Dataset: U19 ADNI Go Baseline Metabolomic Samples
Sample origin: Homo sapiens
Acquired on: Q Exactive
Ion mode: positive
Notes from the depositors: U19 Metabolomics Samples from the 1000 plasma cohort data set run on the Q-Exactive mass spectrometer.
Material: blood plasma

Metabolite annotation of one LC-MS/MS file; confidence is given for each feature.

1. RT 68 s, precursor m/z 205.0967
strong (>30%): 188.0704 [C11H10NO2+ (loss of NH3)] 146.0598 [C9H8NO+ (loss of C2H5NO)] 129.0546
medium (5-30%): 80.9484 116.0532 90.9772 189.0743 128.9511 163.9402 144.0809 [C10H10N+ (loss of CH3NO2)] 90.9483 171.0653 147.0634 111.0446 [C6H7O2+ (loss of C5H6N2)]
Call: [M+H]+ of C11H12N2O2: Tryptophan, NC(Cc1c[nH]c2ccccc12)C(=O)O. Likely class: Indoles and derivatives.
Chance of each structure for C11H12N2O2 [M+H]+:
- Tryptophan, NC(Cc1c[nH]c2ccccc12)C(=O)O, p=0.91
- other, p=0.09

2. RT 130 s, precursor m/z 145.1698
strong (>30%): 100.1124 [C6H14N+ (loss of C2H7N)]
medium (5-30%): 122.0193 121.9662 84.9601 123.9645 101.1157 100.0760 72.0814 [C4H10N+ (loss of C4H11N)] 103.9558 128.0707 58.0658 [C3H8N+ (loss of C5H13N)]
weak (<5%): 128.0193 62.9297 118.9677
Call: Likely formula C8H20N2 ([M+H]+, ion C8H21N2+). Likely class: Organonitrogen compounds.
Chance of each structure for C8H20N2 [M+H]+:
- N,N'-diethylbutane-1,4-diamine, CCNCCCCNCC, p=0.27
- other, p=0.73

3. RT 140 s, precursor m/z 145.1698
strong (>30%): 100.1123 [C6H14N+ (loss of C2H7N)]
medium (5-30%): 121.9662 122.0192 123.9643 72.0814 [C4H10N+ (loss of C4H11N)] 84.9601 101.1157 103.9558 100.0760
weak (<5%): 128.0191 58.0657 [C3H8N+ (loss of C5H13N)] 127.1118 128.0705 71.0498
Call: Likely formula C8H20N2 ([M+H]+, ion C8H21N2+). Likely class: Organonitrogen compounds.
Chance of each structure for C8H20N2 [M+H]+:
- N,N'-diethylbutane-1,4-diamine, CCNCCCCNCC, p=0.27
- other, p=0.73

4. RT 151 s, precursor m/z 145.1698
strong (>30%): 100.1124 [C6H14N+ (loss of C2H7N)]
medium (5-30%): 122.0193 121.9661 84.9601 123.9643 101.1156 72.0815 [C4H10N+ (loss of C4H11N)] 127.1119 128.0708 103.9560 71.0498 62.9298 118.9676
weak (<5%): 58.0659 [C3H8N+ (loss of C5H13N)]
Call: Likely formula C8H20N2 ([M+H]+, ion C8H21N2+). Likely class: Organonitrogen compounds.
Chance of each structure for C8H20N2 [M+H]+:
- N,N'-diethylbutane-1,4-diamine, CCNCCCCNCC, p=0.27
- other, p=0.73

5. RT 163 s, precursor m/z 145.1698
strong (>30%): 100.1124 [C6H14N+ (loss of C2H7N)]
medium (5-30%): 121.9662 122.0193 123.9644 84.9602 101.1157 72.0814 [C4H10N+ (loss of C4H11N)] 103.9559 100.0759 62.9298 127.1118
weak (<5%): 71.0498 58.0658 [C3H8N+ (loss of C5H13N)] 118.0653
Call: Likely formula C8H20N2 ([M+H]+, ion C8H21N2+). Likely class: Organonitrogen compounds.
Chance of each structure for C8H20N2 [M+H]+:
- N,N'-diethylbutane-1,4-diamine, CCNCCCCNCC, p=0.28
- other, p=0.72

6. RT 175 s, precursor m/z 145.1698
strong (>30%): 100.1124 [C6H14N+ (loss of C2H7N)] 121.9662
medium (5-30%): 123.9645 122.0193 84.9603 101.1158 103.9560 58.0659 [C3H8N+ (loss of C5H13N)] 72.0815 [C4H10N+ (loss of C4H11N)] 62.9298
weak (<5%): 145.1700 [C8H21N2+ (precursor)] 105.9542 118.0352 118.0653
Call: Likely formula C8H20N2 ([M+H]+, ion C8H21N2+). Likely class: Organonitrogen compounds.
Chance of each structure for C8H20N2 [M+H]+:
- N,N'-diethylbutane-1,4-diamine, CCNCCCCNCC, p=0.28
- other, p=0.72

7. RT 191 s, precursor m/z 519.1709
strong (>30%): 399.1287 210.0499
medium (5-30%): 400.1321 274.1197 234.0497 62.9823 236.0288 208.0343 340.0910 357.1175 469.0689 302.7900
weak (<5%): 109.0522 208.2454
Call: Unassigned.

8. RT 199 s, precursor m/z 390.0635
strong (>30%): 310.1068 [C18H16NO4+ (loss of SO3)] 292.0963 [C18H14NO3+ (loss of H2O4S)] 149.0231 [C8H5O3+] 119.0492 [C8H7O+]
medium (5-30%): 390.0635 [C18H16NO7S+ (precursor)] 250.0858 [C16H12NO2+] 311.1102 293.0996 103.0544 [C8H7+] 222.0910 [C15H12NO+] 71.0861 372.0530 [C18H14NO6S+ (loss of H2O)]
weak (<5%): 57.0706 [C4H9+] 251.0893
Call: Level 4: C18H15NO7S | [M+H]+.

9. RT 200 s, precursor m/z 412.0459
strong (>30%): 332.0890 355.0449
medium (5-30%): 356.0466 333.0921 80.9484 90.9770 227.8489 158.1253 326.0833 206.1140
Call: Unknown.

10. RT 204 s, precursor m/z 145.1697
strong (>30%): 100.1123 [C6H14N+ (loss of C2H7N)] 121.9662
medium (5-30%): 123.9643 101.1156 103.9558 72.0813 [C4H10N+ (loss of C4H11N)] 122.0193 84.9601 58.0658 [C3H8N+ (loss of C5H13N)] 105.9540
weak (<5%): 100.0759 62.9296 118.0348 145.1697 [C8H21N2+ (precursor)]
Call: Likely formula C8H20N2 ([M+H]+, ion C8H21N2+). Likely class: Organonitrogen compounds.
Chance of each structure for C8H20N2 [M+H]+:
- N,N'-diethylbutane-1,4-diamine, CCNCCCCNCC, p=0.28
- other, p=0.72

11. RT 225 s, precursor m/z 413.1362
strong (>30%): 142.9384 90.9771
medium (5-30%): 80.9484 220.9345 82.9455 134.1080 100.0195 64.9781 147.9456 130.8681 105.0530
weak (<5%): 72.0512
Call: Not annotated.

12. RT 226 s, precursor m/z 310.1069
strong (>30%): 250.0858 [C16H12NO2+ (loss of C2H4O2)] 310.1067 [C18H16NO4+ (precursor)] 292.0963 [C18H14NO3+ (loss of H2O)]
medium (5-30%): 251.0891 293.0993 208.0752 [C14H10NO+] 156.0111 156.0767 80.9483
weak (<5%): 90.9770 164.9202 218.0231 286.1369 294.1029
Call: Likely formula C18H15NO4 ([M+H]+, ion C18H16NO4+).

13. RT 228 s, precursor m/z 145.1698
strong (>30%): 100.1124 [C6H14N+ (loss of C2H7N)] 121.9662
medium (5-30%): 123.9644 103.9558 72.0813 [C4H10N+ (loss of C4H11N)] 101.1157 84.9602
weak (<5%): 62.9297 58.0658 [C3H8N+ (loss of C5H13N)] 60.0815 105.9541 116.9974 122.0193 145.1697 [C8H21N2+ (precursor)]
Call: Likely formula C8H20N2 ([M+H]+, ion C8H21N2+). Likely class: Organonitrogen compounds.
Chance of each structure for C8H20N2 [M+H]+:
- N,N'-diethylbutane-1,4-diamine, CCNCCCCNCC, p=0.27
- other, p=0.73

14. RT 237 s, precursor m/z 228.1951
strong (>30%): 95.0858 [C7H11+] 109.1013 [C8H13+] 175.1478 [C13H19+ (loss of 2 H2O + NH3)] 81.0703 [C6H9+] 83.0860 [C6H11+] 97.1015 [C7H13+] 67.0548 [C5H7+]
medium (5-30%): 193.1587 [C13H21O+ (loss of H2O + NH3)] 119.0855 [C9H11+] 133.1010 [C10H13+ (loss of C3H13NO2)] 55.0549 [C4H7+] 69.0705 [C5H9+] 90.9771 147.1166 [C11H15+ (loss of C2H11NO2)]
Call: Composition C13H26NO2+; not identified further. Likely class: Fatty Acyls.

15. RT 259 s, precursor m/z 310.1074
strong (>30%): 310.1067 [C18H16NO4+ (precursor)] 292.0962 [C18H14NO3+ (loss of H2O)] 210.0911 [C14H12NO+] 232.0752 [C16H10NO+ (loss of C2H6O3)]
medium (5-30%): 274.0857 [C18H12NO2+ (loss of 2 H2O)] 182.0959 [C13H12N+] 103.0546 [C8H7+] 246.0909 [C17H12NO+ (loss of CH2O2 + H2O)] 293.0994 264.1013 [C17H14NO2+ (loss of CH2O2)] 250.0859 [C16H12NO2+ (loss of C2H4O2)] 119.0491 [C8H7O+] 211.0946 133.0283 [C8H5O2+]
Call: Likely formula C18H15NO4 ([M+H]+, ion C18H16NO4+).

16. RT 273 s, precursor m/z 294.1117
strong (>30%): 276.1012 [C18H14NO2+ (loss of H2O)] 294.1116 [C18H16NO3+ (precursor)] 103.0544 [C8H7+] 234.0907 [C16H12NO+ (loss of C2H4O2)]
medium (5-30%): 277.1046 206.0960 [C15H12N+ (loss of C3H4O3)] 104.0577 235.0942 117.0699 [C9H9+]
weak (<5%): 207.0993
Call: [M+H]+, C18H15NO3, O=C(O)CCc1nc(-c2ccccc2)c(-c2ccccc2)o1, oxaprozin [level 2]. Compound class: Organoheterocyclic compounds > Azoles.

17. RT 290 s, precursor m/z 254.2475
strong (>30%): 254.2473 [C16H32NO+ (precursor)]
medium (5-30%): 83.0860 [C6H11+] 212.2373 [C14H30N+ (loss of C2H2O)] 69.0705 [C5H9+] 128.9537 60.0452 [C2H6NO+] 57.0707 [C4H9+] 95.0860 [C7H11+] 97.1016 [C7H13+] 109.1014 [C8H13+] 82.9455 81.0705 [C6H9+] 80.9485 55.0550 [C4H7+]
Call: Composition C16H32NO+; not identified further.
Chance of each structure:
- N-[(Z)-tetradec-9-enyl]acetamide, CCCCC=CCCCCCCCCNC(C)=O as [M+H]+, p=0.12
- N-(3-hydroxytetradecan-2-yl)acetamide, CCCCCCCCCCCC(O)C(C)NC(C)=O as [M+H-H2O]+, p=0.07
- other, p=0.81

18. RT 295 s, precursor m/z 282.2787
strong (>30%): 282.2787 [C18H36NO+ (precursor)] 240.2679 [C16H34N+ (loss of C2H2O)] 69.0704 [C5H9+]
medium (5-30%): 57.0706 [C4H9+] 97.1015 [C7H13+] 83.0860 [C6H11+] 60.0451 [C2H6NO+] 55.0549 [C4H7+] 111.1169 [C8H15+] 80.9483 90.9771 81.0704 [C6H9+] 71.0862 [C5H11+] 95.0859 [C7H11+]
Call: Composition C18H36NO+; not identified further.
Chance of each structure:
- N-[(E)-hexadec-2-enyl]acetamide, CCCCCCCCCCCCCC=CCNC(C)=O as [M+H]+, p=0.44
- N-[(2S,3R)-3-hydroxyhexadecan-2-yl]acetamide, CCCCCCCCCCCCCC(O)C(C)NC(C)=O as [M+H-H2O]+, p=0.08
- other, p=0.48

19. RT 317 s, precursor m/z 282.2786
strong (>30%): 282.2785 [C18H36NO+ (precursor)] 60.0451 [C2H6NO+] 240.2680 [C16H34N+ (loss of C2H2O)]
medium (5-30%): 69.0705 [C5H9+] 83.0861 [C6H11+] 57.0706 [C4H9+] 97.1015 [C7H13+] 80.9483 90.9769 85.1017 [C6H13+] 111.1170 [C8H15+] 55.0550 [C4H7+] 71.0860 [C5H11+] 125.1323 [C9H17+]
Call: Composition C18H36NO+; not identified further.
Chance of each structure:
- N-[(E)-hexadec-2-enyl]acetamide, CCCCCCCCCCCCCC=CCNC(C)=O as [M+H]+, p=0.44
- N-[(2S,3R)-3-hydroxyhexadecan-2-yl]acetamide, CCCCCCCCCCCCCC(O)C(C)NC(C)=O as [M+H-H2O]+, p=0.08
- other, p=0.48

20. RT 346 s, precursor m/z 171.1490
strong (>30%): 100.1124 [C6H14N+ (loss of C3H5NO)]
medium (5-30%): 89.0713 [C3H9N2O+ (loss of C6H10)] 171.1489 [C9H19N2O+ (precursor)] 149.9401 72.0450 [C3H6NO+ (loss of C6H13N)] 128.1434 [C8H18N+ (loss of HNCO)] 101.1157 131.9298 130.0609 90.9036 88.9530
weak (<5%): 148.9766 83.0860 109.1014
Call: Likely formula C9H18N2O ([M+H]+, ion C9H19N2O+).
Chance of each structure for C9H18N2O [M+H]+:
- 2-amino-N-cyclohexylpropanamide, CC(N)C(=O)NC1CCCCC1, p=0.21
- other, p=0.79

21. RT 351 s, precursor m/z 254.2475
strong (>30%): 254.2472 [C16H32NO+ (precursor)] 69.0705 [C5H9+] 83.0860 [C6H11+] 212.2371 [C14H30N+ (loss of C2H2O)] 97.1015 [C7H13+]
medium (5-30%): 60.0451 [C2H6NO+] 57.0706 [C4H9+] 128.9534 81.0703 [C6H9+] 111.1171 [C8H15+] 90.9770 95.0859 [C7H11+] 82.9455 55.0549 [C4H7+]
Call: Composition C16H32NO+; not identified further.
Chance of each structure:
- N-[(Z)-tetradec-9-enyl]acetamide, CCCCC=CCCCCCCCCNC(C)=O as [M+H]+, p=0.12
- N-(3-hydroxytetradecan-2-yl)acetamide, CCCCCCCCCCCC(O)C(C)NC(C)=O as [M+H-H2O]+, p=0.07
- other, p=0.81

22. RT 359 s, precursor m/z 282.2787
strong (>30%): 282.2785 [C18H36NO+ (precursor)] 240.2683 [C16H34N+ (loss of C2H2O)]
medium (5-30%): 83.0859 [C6H11+] 69.0705 [C5H9+] 60.0451 [C2H6NO+] 90.9770 97.1015 [C7H13+] 57.0705 [C4H9+] 80.9484 55.0550 [C4H7+] 71.0861 [C5H11+] 241.2708 109.1016 [C8H13+] 160.9087
Call: Composition C18H36NO+; not identified further.

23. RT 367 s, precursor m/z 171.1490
strong (>30%): 100.1124 [C6H14N+ (loss of C3H5NO)]
medium (5-30%): 171.1489 [C9H19N2O+ (precursor)] 89.0713 [C3H9N2O+ (loss of C6H10)] 149.9401 72.0450 [C3H6NO+ (loss of C6H13N)] 131.9296 128.1434 [C8H18N+ (loss of HNCO)] 101.1157 109.1015 [C8H13+ (loss of CH6N2O)] 90.9036 130.0609
weak (<5%): 83.0860 [C6H11+ (loss of C3H8N2O)] 72.0813 [C4H10N+ (loss of C5H9NO)] 67.0549
Call: Likely formula C9H18N2O ([M+H]+, ion C9H19N2O+).
Chance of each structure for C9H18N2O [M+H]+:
- 2-amino-N-cyclohexylpropanamide, CC(N)C(=O)NC1CCCCC1, p=0.21
- other, p=0.79

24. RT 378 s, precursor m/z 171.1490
strong (>30%): 100.1124 [C6H14N+ (loss of C3H5NO)] 171.1490 [C9H19N2O+ (precursor)]
medium (5-30%): 149.9402 89.0713 [C3H9N2O+ (loss of C6H10)] 72.0450 [C3H6NO+ (loss of C6H13N)] 131.9297 101.1157 130.0610 128.1433 [C8H18N+ (loss of HNCO)] 90.9037 109.1015 [C8H13+ (loss of CH6N2O)]
weak (<5%): 83.0859 [C6H11+ (loss of C3H8N2O)] 72.0814 [C4H10N+ (loss of C5H9NO)] 55.0550
Call: Likely formula C9H18N2O ([M+H]+, ion C9H19N2O+).
Chance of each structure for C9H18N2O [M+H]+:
- 2-amino-N-cyclohexylpropanamide, CC(N)C(=O)NC1CCCCC1, p=0.21
- other, p=0.79

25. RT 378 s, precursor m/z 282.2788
strong (>30%): 282.2786 [C18H36NO+ (precursor)] 83.0860 [C6H11+] 240.2678 [C16H34N+ (loss of C2H2O)]
medium (5-30%): 69.0705 [C5H9+] 90.9770 60.0451 [C2H6NO+] 57.0706 [C4H9+] 97.1015 [C7H13+] 80.9483 71.0861 [C5H11+] 111.1169 [C8H15+] 241.2715 55.0549 [C4H7+] 85.1016 [C6H13+]
Call: Composition C18H36NO+; not identified further.
Chance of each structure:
- N-[(E)-hexadec-2-enyl]acetamide, CCCCCCCCCCCCCC=CCNC(C)=O as [M+H]+, p=0.44
- N-[(2S,3R)-3-hydroxyhexadecan-2-yl]acetamide, CCCCCCCCCCCCCC(O)C(C)NC(C)=O as [M+H-H2O]+, p=0.08
- other, p=0.48

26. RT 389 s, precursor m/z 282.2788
strong (>30%): 282.2784 [C18H36NO+ (precursor)] 69.0705 [C5H9+]
medium (5-30%): 90.9770 83.0860 [C6H11+] 240.2682 [C16H34N+ (loss of C2H2O)] 97.1015 [C7H13+] 57.0705 [C4H9+] 80.9484 60.0451 [C2H6NO+] 111.1171 [C8H15+] 71.0861 [C5H11+] 95.0857 [C7H11+] 55.0549 [C4H7+] 241.2721
Call: Composition C18H36NO+; not identified further.
Chance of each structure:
- N-[(E)-hexadec-2-enyl]acetamide, CCCCCCCCCCCCCC=CCNC(C)=O as [M+H]+, p=0.44
- N-[(2S,3R)-3-hydroxyhexadecan-2-yl]acetamide, CCCCCCCCCCCCCC(O)C(C)NC(C)=O as [M+H-H2O]+, p=0.08
- other, p=0.48

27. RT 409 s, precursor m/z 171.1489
strong (>30%): 100.1124 [C6H14N+ (loss of C3H5NO)] 171.1489 [C9H19N2O+ (precursor)]
medium (5-30%): 149.9402 89.0713 [C3H9N2O+ (loss of C6H10)] 72.0449 [C3H6NO+ (loss of C6H13N)] 130.0611 131.9298 128.1434 [C8H18N+ (loss of HNCO)] 101.1157 90.9037
weak (<5%): 83.0860 [C6H11+ (loss of C3H8N2O)] 72.0813 67.0549 55.0549
Call: Likely formula C9H18N2O ([M+H]+, ion C9H19N2O+).
Chance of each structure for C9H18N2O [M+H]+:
- 2-amino-N-cyclohexylpropanamide, CC(N)C(=O)NC1CCCCC1, p=0.21
- other, p=0.79

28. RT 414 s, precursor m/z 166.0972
strong (>30%): 124.0869 [C6H10N3+ (loss of C2H2O)] 166.0972 [C8H12N3O+ (precursor)]
medium (5-30%): 125.0709 [C6H9N2O+ (loss of C2H3N)] 83.0608 [C4H7N2+ (loss of C4H5NO)] 148.0866 [C8H10N3+ (loss of H2O)] 125.0902 84.9601 59.0610 [C2H7N2+]
weak (<5%): 107.0605 [C6H7N2+ (loss of C2H5NO)] 80.9483 149.0708 107.0493 149.0900 84.0450
Call: Likely formula C8H11N3O ([M+H]+, ion C8H12N3O+).
Chance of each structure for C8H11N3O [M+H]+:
- N-(2,5-dimethylpyrimidin-4-yl)acetamide, CC(=O)Nc1nc(C)ncc1C (in silico), p=0.09
- CC(=O)Nc1cnc(C)nc1C (in silico), p=0.04
- CC(=O)Nc1nc(C)cnc1C (in silico), p=0.04
- other, p=0.83

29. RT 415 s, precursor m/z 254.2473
strong (>30%): 254.2472 [C16H32NO+ (precursor)] 212.2369 [C14H30N+ (loss of C2H2O)] 69.0705 [C5H9+]
medium (5-30%): 83.0859 [C6H11+] 185.8887 60.0450 [C2H6NO+] 97.1015 [C7H13+] 55.0549 [C4H7+] 111.1170 [C8H15+] 57.0706 [C4H9+] 213.2405 186.8869 89.0601 90.9772
Call: Composition C16H32NO+; not identified further.
Chance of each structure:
- N-[(Z)-tetradec-9-enyl]acetamide, CCCCC=CCCCCCCCCNC(C)=O as [M+H]+, p=0.18
- N-(3-hydroxytetradecan-2-yl)acetamide, CCCCCCCCCCCC(O)C(C)NC(C)=O as [M+H-H2O]+, p=0.11
- other, p=0.71

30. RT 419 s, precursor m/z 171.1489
strong (>30%): 100.1124 [C6H14N+ (loss of C3H5NO)]
medium (5-30%): 171.1488 [C9H19N2O+ (precursor)] 89.0714 [C3H9N2O+ (loss of C6H10)] 149.9402 72.0450 [C3H6NO+ (loss of C6H13N)] 130.0611 128.1433 [C8H18N+ (loss of HNCO)] 131.9297 101.1157
weak (<5%): 90.9036 83.0859 72.0812 86.0968
Call: Likely formula C9H18N2O ([M+H]+, ion C9H19N2O+).
Chance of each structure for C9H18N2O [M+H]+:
- 2-amino-N-cyclohexylpropanamide, CC(N)C(=O)NC1CCCCC1, p=0.21
- other, p=0.79
